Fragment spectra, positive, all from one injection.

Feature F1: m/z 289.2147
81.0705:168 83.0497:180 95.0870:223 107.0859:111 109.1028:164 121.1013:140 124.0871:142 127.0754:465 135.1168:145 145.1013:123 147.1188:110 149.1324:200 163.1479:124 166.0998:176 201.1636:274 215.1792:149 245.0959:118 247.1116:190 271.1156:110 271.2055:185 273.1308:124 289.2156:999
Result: Composition C19H29O2+; not identified further. Estimated probability 1.00. Elutes at 305 s.
Peaks: 289.2156 precursor; 271.2055 C19H27O+ (loss of H2O); 215.1792 C16H23+ (loss of C3H6O2); 201.1636 C15H21+ (loss of C4H8O2); 166.0998 C10H14O2+•; 163.1479 C12H19+; 149.1324 C11H17+; 145.1013 C11H13+; 135.1168 C10H15+; 127.0754 C7H11O2+; 121.1013 C9H13+; 107.0859 C8H11+; 83.0497 C5H7O+; 81.0705 C6H9+

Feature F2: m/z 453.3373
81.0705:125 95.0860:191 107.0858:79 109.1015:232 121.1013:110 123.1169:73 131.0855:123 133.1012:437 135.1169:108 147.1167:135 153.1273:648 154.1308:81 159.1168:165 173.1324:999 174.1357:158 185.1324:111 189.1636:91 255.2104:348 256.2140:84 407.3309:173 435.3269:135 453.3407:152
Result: Composition C30H45O3+; not identified further. Estimated probability 1.00. Elutes at 337 s.
Peaks: 453.3407 precursor; 435.3269 C30H43O2+ (loss of H2O); 407.3309 C29H43O+ (loss of CH2O2); 255.2104 C19H27+; 189.1636 C14H21+; 185.1324 C14H17+; 173.1324 C13H17+; 159.1168 C12H15+; 153.1273 C10H17O+; 147.1167 C11H15+; 135.1169 C10H15+; 133.1012 C10H13+; 131.0855 C10H11+; 123.1169 C9H15+; 121.1013 C9H13+; 109.1015 C8H13+; 107.0858 C8H11+; 95.0860 C7H11+; 81.0705 C6H9+

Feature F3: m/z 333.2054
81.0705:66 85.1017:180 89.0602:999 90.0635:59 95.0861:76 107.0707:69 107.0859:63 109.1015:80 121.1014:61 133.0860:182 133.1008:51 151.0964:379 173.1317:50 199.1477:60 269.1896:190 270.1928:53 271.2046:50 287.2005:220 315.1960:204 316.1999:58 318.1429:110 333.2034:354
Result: Composition C20H29O4+; not identified further. Estimated probability 0.99. Elutes at 337 s.
Peaks: 333.2034 precursor; 315.1960 C20H27O3+ (loss of H2O); 287.2005 C19H27O2+ (loss of CH2O2); 271.2046 C19H27O+ (loss of CH2O3); 269.1896 C19H25O+ (loss of CH2O2 + H2O); 199.1477 C15H19+; 173.1317 C13H17+; 151.0964 C6H15O4+; 133.1008 C10H13+; 121.1014 C9H13+; 109.1015 C8H13+; 107.0859 C8H11+; 107.0707 C4H11O3+; 95.0861 C7H11+; 85.1017 C6H13+; 81.0705 C6H9+

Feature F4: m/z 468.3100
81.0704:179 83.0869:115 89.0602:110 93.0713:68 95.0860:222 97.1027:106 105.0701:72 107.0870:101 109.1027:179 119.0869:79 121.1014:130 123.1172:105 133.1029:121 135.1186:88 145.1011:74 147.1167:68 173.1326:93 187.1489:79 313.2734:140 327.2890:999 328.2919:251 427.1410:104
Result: Lipid: LPE 17:0 (C22H46NO7P, [M+H]+). Elutes at 310 s.
Peaks: 327.2890 C20H39O3+; 313.2734 C19H37O3+; 187.1489 C14H19+; 173.1326 C13H17+; 147.1167 C11H15+; 145.1011 C11H13+; 123.1172 C9H15+; 121.1014 C9H13+; 105.0701 C8H9+; 95.0860 C7H11+; 89.0602 C4H9O2+; 81.0704 C6H9+

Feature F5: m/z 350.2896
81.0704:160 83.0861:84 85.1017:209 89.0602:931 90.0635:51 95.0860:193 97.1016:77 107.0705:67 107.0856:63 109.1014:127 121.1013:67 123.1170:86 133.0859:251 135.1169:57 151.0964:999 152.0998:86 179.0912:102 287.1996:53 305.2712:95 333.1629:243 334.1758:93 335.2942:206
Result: Likely formula C18H36O5 ([M+NH4]+, ion C18H40NO5+). Estimated probability 0.92. Elutes at 336 s.
Peaks: 305.2712 C17H37O4+ (loss of CH3NO); 179.0912 C7H15O5+; 151.0964 C6H15O4+; 135.1169 C10H15+; 123.1170 C9H15+; 121.1013 C9H13+; 109.1014 C8H13+; 107.0856 C8H11+; 107.0705 C4H11O3+; 97.1016 C7H13+; 95.0860 C7H11+; 85.1017 C6H13+; 83.0861 C6H11+; 81.0704 C6H9+
Candidates for C18H36O5 [M+NH4]+, with the chance of each: CCCCCCCCCCCOCCOCCOCCOC=O (in silico): 0.15; something else: 0.85

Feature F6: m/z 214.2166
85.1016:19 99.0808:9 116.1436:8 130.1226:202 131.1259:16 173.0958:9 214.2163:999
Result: Likely formula C13H27NO ([M+H]+, ion C13H28NO+). Estimated probability 0.99. Elutes at 319 s.
Peaks: 214.2163 precursor; 130.1226 C7H16NO+ (loss of C6H12); 116.1436 C7H18N+ (loss of C6H10O); 99.0808 C6H11O+; 85.1016 C6H13+

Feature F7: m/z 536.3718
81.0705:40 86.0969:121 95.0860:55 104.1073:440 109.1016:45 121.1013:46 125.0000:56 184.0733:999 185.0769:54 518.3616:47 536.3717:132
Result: Fragments are those of a lysophosphatidylcholine. Mass fits LPC 19:1, C27H54NO7P, as [M+H]+. Elutes at 324 s.
Peaks: 536.3717 precursor; 518.3616 C27H53NO6P+ (loss of H2O); 184.0733 C5H15NO4P+; 125.0000 C2H6O4P+; 121.1013 C9H13+; 109.1016 C8H13+; 104.1073 C5H14NO+; 95.0860 C7H11+; 86.0969 C5H12N+; 81.0705 C6H9+

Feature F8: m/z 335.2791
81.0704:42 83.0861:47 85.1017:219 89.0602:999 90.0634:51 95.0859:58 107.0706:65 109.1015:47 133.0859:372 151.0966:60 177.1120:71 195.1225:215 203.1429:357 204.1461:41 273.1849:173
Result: Likely formula C18H38O5 ([M+H]+, ion C18H39O5+). Likely class: Organooxygen compounds. Estimated probability 0.94. Elutes at 313 s.
Peaks: 195.1225 C8H19O5+; 151.0966 C6H15O4+; 109.1015 C8H13+; 107.0706 C4H11O3+; 95.0859 C7H11+; 85.1017 C6H13+; 83.0861 C6H11+; 81.0704 C6H9+
Candidates for C18H38O5 [M+H]+, with the chance of each: 2-[2-[2-(2-decoxyethoxy)ethoxy]ethoxy]ethanol, CCCCCCCCCCOCCOCCOCCOCCO: 0.30; 2-[2-[2-[2-(3-methylnonoxy)ethoxy]ethoxy]ethoxy]ethanol, CCCCCCC(C)CCOCCOCCOCCOCCO: 0.07; 2-[2-[2-[2-(8-methylnonoxy)ethoxy]ethoxy]ethoxy]ethanol, CC(C)CCCCCCCOCCOCCOCCOCCO: 0.06; 2-[2-[2-[2-(7-methylnonoxy)ethoxy]ethoxy]ethoxy]ethanol, CCC(C)CCCCCCOCCOCCOCCOCCO: 0.03; something else: 0.54

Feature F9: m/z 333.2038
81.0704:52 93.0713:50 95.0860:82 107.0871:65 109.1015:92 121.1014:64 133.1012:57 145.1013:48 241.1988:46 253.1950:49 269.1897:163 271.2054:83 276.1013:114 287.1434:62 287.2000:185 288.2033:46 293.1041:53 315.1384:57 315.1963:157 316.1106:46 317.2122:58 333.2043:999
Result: Likely formula C20H28O4 ([M+H]+, ion C20H29O4+). Estimated probability 0.91. Elutes at 309 s.
Peaks: 333.2043 precursor; 315.1963 C20H27O3+ (loss of H2O); 287.2000 C19H27O2+ (loss of CH2O2); 271.2054 C19H27O+ (loss of CH2O3); 269.1897 C19H25O+ (loss of CH2O2 + H2O); 253.1950 C19H25+ (loss of CH4O4); 145.1013 C11H13+; 133.1012 C10H13+; 121.1014 C9H13+; 109.1015 C8H13+; 95.0860 C7H11+; 81.0704 C6H9+

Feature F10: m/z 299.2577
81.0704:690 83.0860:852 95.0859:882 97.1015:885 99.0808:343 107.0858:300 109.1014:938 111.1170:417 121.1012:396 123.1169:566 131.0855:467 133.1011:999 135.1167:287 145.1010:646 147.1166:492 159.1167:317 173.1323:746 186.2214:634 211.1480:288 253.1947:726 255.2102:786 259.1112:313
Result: Composition C18H35O3+; not identified further. Estimated probability 1.00. Elutes at 327 s.
Peaks: 159.1167 C12H15+; 147.1166 C11H15+; 145.1010 C11H13+; 135.1167 C10H15+; 133.1011 C10H13+; 131.0855 C10H11+; 123.1169 C9H15+; 121.1012 C9H13+; 111.1170 C8H15+; 109.1014 C8H13+; 107.0858 C8H11+; 99.0808 C6H11O+; 97.1015 C7H13+; 95.0859 C7H11+; 83.0860 C6H11+; 81.0704 C6H9+

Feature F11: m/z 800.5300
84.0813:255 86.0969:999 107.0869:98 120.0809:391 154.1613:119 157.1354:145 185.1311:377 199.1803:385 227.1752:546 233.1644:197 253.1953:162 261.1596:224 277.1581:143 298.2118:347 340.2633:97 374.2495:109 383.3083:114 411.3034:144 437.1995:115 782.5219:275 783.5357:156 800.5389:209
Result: Likely formula C42H69N7O8 ([M+H]+, ion C42H70N7O8+). Likely class: Carboxylic acids and derivatives. Estimated probability 0.94. Elutes at 296 s.
Peaks: 800.5389 precursor; 782.5219 C42H68N7O7+ (loss of H2O); 383.3083 C25H39N2O+; 340.2633 C23H34NO+; 261.1596 C15H21N2O2+; 253.1953 C19H25+; 233.1644 C14H21N2O+; 227.1752 C12H23N2O2+; 199.1803 C11H23N2O+; 120.0809 C8H10N+; 86.0969 C5H12N+; 84.0813 C5H10N+

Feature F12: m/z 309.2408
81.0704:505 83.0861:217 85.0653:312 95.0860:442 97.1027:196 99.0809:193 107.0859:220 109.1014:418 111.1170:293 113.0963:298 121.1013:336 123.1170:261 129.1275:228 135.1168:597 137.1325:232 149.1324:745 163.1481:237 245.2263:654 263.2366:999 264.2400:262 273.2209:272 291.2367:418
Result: Composition C19H33O3+; not identified further. Estimated probability 1.00. Elutes at 293 s.
Peaks: 273.2209 C19H29O+ (loss of 2 H2O); 263.2366 C18H31O+ (loss of CH2O2); 245.2263 C18H29+ (loss of CH2O2 + H2O); 163.1481 C12H19+; 149.1324 C11H17+; 137.1325 C10H17+; 135.1168 C10H15+; 129.1275 C8H17O+; 123.1170 C9H15+; 121.1013 C9H13+; 113.0963 C7H13O+; 111.1170 C8H15+; 109.1014 C8H13+; 107.0859 C8H11+; 99.0809 C6H11O+; 95.0860 C7H11+; 85.0653 C5H9O+; 83.0861 C6H11+; 81.0704 C6H9+

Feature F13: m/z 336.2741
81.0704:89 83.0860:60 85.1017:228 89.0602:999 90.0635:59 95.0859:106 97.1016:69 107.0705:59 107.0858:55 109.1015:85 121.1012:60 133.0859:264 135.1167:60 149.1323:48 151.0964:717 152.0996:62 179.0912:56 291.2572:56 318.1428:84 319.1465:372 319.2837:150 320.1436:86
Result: Likely formula C17H34O5 ([M+NH4]+, ion C17H38NO5+). Estimated probability 0.95. Elutes at 329 s.
Peaks: 179.0912 C7H15O5+; 151.0964 C6H15O4+; 149.1323 C11H17+; 135.1167 C10H15+; 121.1012 C9H13+; 109.1015 C8H13+; 107.0858 C8H11+; 107.0705 C4H11O3+; 97.1016 C7H13+; 95.0859 C7H11+; 85.1017 C6H13+; 83.0860 C6H11+; 81.0704 C6H9+

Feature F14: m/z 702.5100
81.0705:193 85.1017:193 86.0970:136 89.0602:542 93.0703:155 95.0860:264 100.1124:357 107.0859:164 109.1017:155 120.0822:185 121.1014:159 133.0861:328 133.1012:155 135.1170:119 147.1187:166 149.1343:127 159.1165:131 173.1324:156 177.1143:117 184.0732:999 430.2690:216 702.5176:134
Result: [M+H]+ of PC 30:2, C38H72NO8P (rule-based lipid annotation). Elutes at 329 s.
Peaks: 184.0732 C5H15NO4P+; 173.1324 C13H17+; 159.1165 C12H15+; 135.1170 C10H15+; 133.1012 C10H13+; 121.1014 C9H13+; 109.1017 C8H13+; 107.0859 C8H11+; 100.1124 C6H14N+; 95.0860 C7H11+; 93.0703 C7H9+; 86.0970 C5H12N+; 85.1017 C6H13+; 81.0705 C6H9+

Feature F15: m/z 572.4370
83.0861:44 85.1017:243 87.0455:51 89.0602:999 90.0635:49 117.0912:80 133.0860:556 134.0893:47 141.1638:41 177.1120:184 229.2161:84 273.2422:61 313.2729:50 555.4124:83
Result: Level 3: related to the [M+NH4]+ ion of Polidocanol, CCCCCCCCCCCCOCCOCCOCCOCCOCCOCCOCCOCCOCCO, with -C2H4 (-28.0313 Da). Likely C28H58O10, observed as [M+NH4]+. The scaffold is a hypothesis. Elutes at 311 s.
Peaks: 555.4124 C28H59O10+ (loss of NH3); 273.2422 C16H33O3+; 229.2161 C14H29O2+; 177.1120 C8H17O4+; 141.1638 C10H21+; 133.0860 C6H13O3+; 117.0912 C6H13O2+; 89.0602 C4H9O2+; 85.1017 C6H13+; 83.0861 C6H11+

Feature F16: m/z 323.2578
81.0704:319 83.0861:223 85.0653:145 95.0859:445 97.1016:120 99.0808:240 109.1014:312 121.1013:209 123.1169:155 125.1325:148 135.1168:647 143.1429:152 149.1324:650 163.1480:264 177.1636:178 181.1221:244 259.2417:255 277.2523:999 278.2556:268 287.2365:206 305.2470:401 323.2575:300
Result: Likely formula C20H34O3 ([M+H]+, ion C20H35O3+). Likely class: Prenol lipids. Estimated probability 0.86. Elutes at 304 s.
Peaks: 323.2575 precursor; 305.2470 C20H33O2+ (loss of H2O); 287.2365 C20H31O+ (loss of 2 H2O); 277.2523 C19H33O+ (loss of CH2O2); 259.2417 C19H31+ (loss of CH2O2 + H2O); 181.1221 C11H17O2+; 177.1636 C13H21+; 163.1480 C12H19+; 149.1324 C11H17+; 143.1429 C9H19O+; 135.1168 C10H15+; 125.1325 C9H17+; 123.1169 C9H15+; 121.1013 C9H13+; 109.1014 C8H13+; 99.0808 C6H11O+; 97.1016 C7H13+; 95.0859 C7H11+; 85.0653 C5H9O+; 83.0861 C6H11+; 81.0704 C6H9+
Candidates for C20H34O3 [M+H]+, with the chance of each: Imbricatolic Acid, C=C1CCC2C(C)(C(=O)O)CCCC2(C)C1CCC(C)CCO: 0.13; something else: 0.87

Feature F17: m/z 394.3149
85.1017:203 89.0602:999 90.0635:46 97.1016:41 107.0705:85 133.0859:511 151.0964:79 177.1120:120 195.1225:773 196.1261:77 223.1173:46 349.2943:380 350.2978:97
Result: Likely formula C20H40O6 ([M+NH4]+, ion C20H44NO6+). Likely class: Carboxylic acids and derivatives. Estimated probability 0.91. Elutes at 334 s.
Peaks: 349.2943 C19H41O5+ (loss of CH3NO); 223.1173 C9H19O6+; 195.1225 C8H19O5+; 177.1120 C8H17O4+; 151.0964 C6H15O4+; 133.0859 C6H13O3+; 107.0705 C4H11O3+; 97.1016 C7H13+; 89.0602 C4H9O2+; 85.1017 C6H13+
Candidates for C20H40O6 [M+NH4]+, with the chance of each: CCCCCCCCCCCOCCOCCOCCOCCOC=O (in silico): 0.11; CCCCCCCCC=COCCOCCOCCOCCOCCO (in silico): 0.03; something else: 0.86

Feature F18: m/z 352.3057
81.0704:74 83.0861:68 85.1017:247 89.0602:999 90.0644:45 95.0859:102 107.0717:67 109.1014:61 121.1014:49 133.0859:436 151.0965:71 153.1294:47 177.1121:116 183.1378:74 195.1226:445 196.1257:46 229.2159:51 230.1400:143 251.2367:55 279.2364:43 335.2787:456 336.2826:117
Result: Likely formula C18H38O5 ([M+NH4]+, ion C18H42NO5+). Likely class: Organooxygen compounds. Estimated probability 0.95. Elutes at 313 s.
Peaks: 335.2787 C18H39O5+ (loss of NH3); 251.2367 C17H31O+; 195.1226 C8H19O5+; 183.1378 C11H19O2+; 151.0965 C6H15O4+; 121.1014 C9H13+; 109.1014 C8H13+; 95.0859 C7H11+; 85.1017 C6H13+; 83.0861 C6H11+; 81.0704 C6H9+
Candidates for C18H38O5 [M+NH4]+, with the chance of each: 2-[2-[2-(2-decoxyethoxy)ethoxy]ethoxy]ethanol, CCCCCCCCCCOCCOCCOCCOCCO: 0.37; 2-[2-[2-[2-(8-methylnonoxy)ethoxy]ethoxy]ethoxy]ethanol, CC(C)CCCCCCCOCCOCCOCCOCCO: 0.05; something else: 0.58

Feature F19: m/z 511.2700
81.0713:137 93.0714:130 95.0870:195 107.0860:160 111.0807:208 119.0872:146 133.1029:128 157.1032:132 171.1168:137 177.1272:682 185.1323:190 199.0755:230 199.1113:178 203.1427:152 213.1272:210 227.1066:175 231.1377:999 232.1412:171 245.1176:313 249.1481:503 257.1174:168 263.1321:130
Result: Likely formula C30H38O7 ([M+H]+, ion C30H39O7+). Likely class: Prenol lipids. Estimated probability 0.93. Elutes at 307 s.
Peaks: 257.1174 C16H17O3+; 249.1481 C15H21O3+; 245.1176 C15H17O3+; 231.1377 C15H19O2+; 227.1066 C15H15O2+; 213.1272 C15H17O+; 203.1427 C14H19O+; 199.1113 C14H15O+; 199.0755 C13H11O2+; 185.1323 C14H17+; 177.1272 C12H17O+; 171.1168 C13H15+; 111.0807 C7H11O+; 107.0860 C8H11+

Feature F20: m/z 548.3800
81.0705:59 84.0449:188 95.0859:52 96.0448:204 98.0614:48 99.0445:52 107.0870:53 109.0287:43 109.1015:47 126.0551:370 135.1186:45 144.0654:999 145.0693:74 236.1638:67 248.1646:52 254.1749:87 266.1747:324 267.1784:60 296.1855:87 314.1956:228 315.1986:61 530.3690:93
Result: Likely formula C28H53NO9 ([M+H]+, ion C28H54NO9+). Estimated probability 0.96. Elutes at 311 s.
Peaks: 530.3690 C28H52NO8+ (loss of H2O); 314.1956 C16H28NO5+; 296.1855 C16H26NO4+; 266.1747 C15H24NO3+; 254.1749 C14H24NO3+; 248.1646 C15H22NO2+; 236.1638 C14H22NO2+; 144.0654 C6H10NO3+; 126.0551 C6H8NO2+; 109.1015 C8H13+; 109.0287 C6H5O2+; 99.0445 C5H7O2+; 96.0448 C5H6NO+; 95.0859 C7H11+; 84.0449 C4H6NO+; 81.0705 C6H9+

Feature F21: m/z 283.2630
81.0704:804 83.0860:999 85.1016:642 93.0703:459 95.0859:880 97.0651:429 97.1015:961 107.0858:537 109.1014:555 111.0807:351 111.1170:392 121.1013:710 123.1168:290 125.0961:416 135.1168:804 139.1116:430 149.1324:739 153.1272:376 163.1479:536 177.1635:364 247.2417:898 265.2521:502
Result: Composition C18H35O2+; not identified further. Estimated probability 1.00. Elutes at 326 s.
Peaks: 265.2521 C18H33O+ (loss of H2O); 247.2417 C18H31+ (loss of 2 H2O); 153.1272 C10H17O+; 149.1324 C11H17+; 139.1116 C9H15O+; 135.1168 C10H15+; 125.0961 C8H13O+; 123.1168 C9H15+; 121.1013 C9H13+; 111.1170 C8H15+; 111.0807 C7H11O+; 109.1014 C8H13+; 107.0858 C8H11+; 97.1015 C7H13+; 97.0651 C6H9O+; 95.0859 C7H11+; 93.0703 C7H9+; 85.1016 C6H13+; 83.0860 C6H11+; 81.0704 C6H9+

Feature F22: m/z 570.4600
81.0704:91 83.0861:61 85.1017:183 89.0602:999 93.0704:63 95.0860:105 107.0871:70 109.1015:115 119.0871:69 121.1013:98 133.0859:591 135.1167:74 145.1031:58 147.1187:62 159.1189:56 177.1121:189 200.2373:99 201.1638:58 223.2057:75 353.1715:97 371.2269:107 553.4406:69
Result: Likely formula C29H60O9 ([M+NH4]+, ion C29H64NO9+). Likely class: Organooxygen compounds. Estimated probability 0.90. Elutes at 335 s.
Peaks: 371.2269 C16H35O9+; 223.2057 C15H27O+; 201.1638 C15H21+; 200.2373 C13H30N+; 177.1121 C8H17O4+; 135.1167 C10H15+; 133.0859 C6H13O3+; 121.1013 C9H13+; 109.1015 C8H13+; 95.0860 C7H11+; 93.0704 C7H9+; 89.0602 C4H9O2+; 85.1017 C6H13+; 83.0861 C6H11+; 81.0704 C6H9+
Candidates for C29H60O9 [M+NH4]+, with the chance of each: CCCCCCCCCCCCCOCCOCCOCCOCCOCCOCCOCCOCCO: 0.30; CC(C)CCCCCCCCCCOCCOCCOCCOCCOCCOCCOCCOCCO: 0.07; something else: 0.63

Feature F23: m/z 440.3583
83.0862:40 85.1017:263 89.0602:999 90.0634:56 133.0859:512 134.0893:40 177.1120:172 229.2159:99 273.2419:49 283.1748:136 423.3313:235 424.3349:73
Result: Likely formula C22H46O7 ([M+NH4]+, ion C22H50NO7+). Estimated probability 1.00. Elutes at 312 s.
Peaks: 423.3313 C22H47O7+ (loss of NH3); 283.1748 C12H27O7+; 229.2159 C14H29O2+; 177.1120 C8H17O4+; 133.0859 C6H13O3+; 89.0602 C4H9O2+; 85.1017 C6H13+; 83.0862 C6H11+
Candidates for C22H46O7 [M+NH4]+, with the chance of each: CCCCCCCCCCOCCOCCOCCOCCOCCOCCO: 0.45; CC(C)CCCCCCCOCCOCCOCCOCCOCCOCCO: 0.06; something else: 0.49

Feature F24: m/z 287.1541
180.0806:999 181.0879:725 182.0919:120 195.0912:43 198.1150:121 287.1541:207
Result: Likely formula C20H18N2 ([M+H]+, ion C20H19N2+). Estimated probability 0.72. Elutes at 323 s.
Peaks: 287.1541 precursor; 198.1150 C13H14N2+•; 195.0912 C13H11N2+ (loss of C7H8); 181.0879 C13H11N+•; 180.0806 C13H10N+

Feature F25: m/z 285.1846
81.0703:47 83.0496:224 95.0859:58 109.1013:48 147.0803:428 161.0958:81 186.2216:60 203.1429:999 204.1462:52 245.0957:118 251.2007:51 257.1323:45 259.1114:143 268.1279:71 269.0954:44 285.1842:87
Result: Composition C19H25O2+; not identified further. Estimated probability 0.99. Elutes at 318 s.
Peaks: 285.1842 precursor; 203.1429 C14H19O+ (loss of C5H6O); 161.0958 C11H13O+; 147.0803 C10H11O+; 109.1013 C8H13+; 95.0859 C7H11+; 83.0496 C5H7O+; 81.0703 C6H9+

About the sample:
Source given for the study: Homo sapiens
Instrument: Q Exactive
Preparation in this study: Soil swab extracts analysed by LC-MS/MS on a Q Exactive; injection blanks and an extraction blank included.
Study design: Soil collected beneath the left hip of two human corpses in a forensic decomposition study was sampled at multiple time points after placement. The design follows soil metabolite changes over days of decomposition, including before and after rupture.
Material: soil beneath corpse left hip
Treatment: corpse decomposition
Setting: pine forest
Health: post rupture
Time: 6 days since placement
Title: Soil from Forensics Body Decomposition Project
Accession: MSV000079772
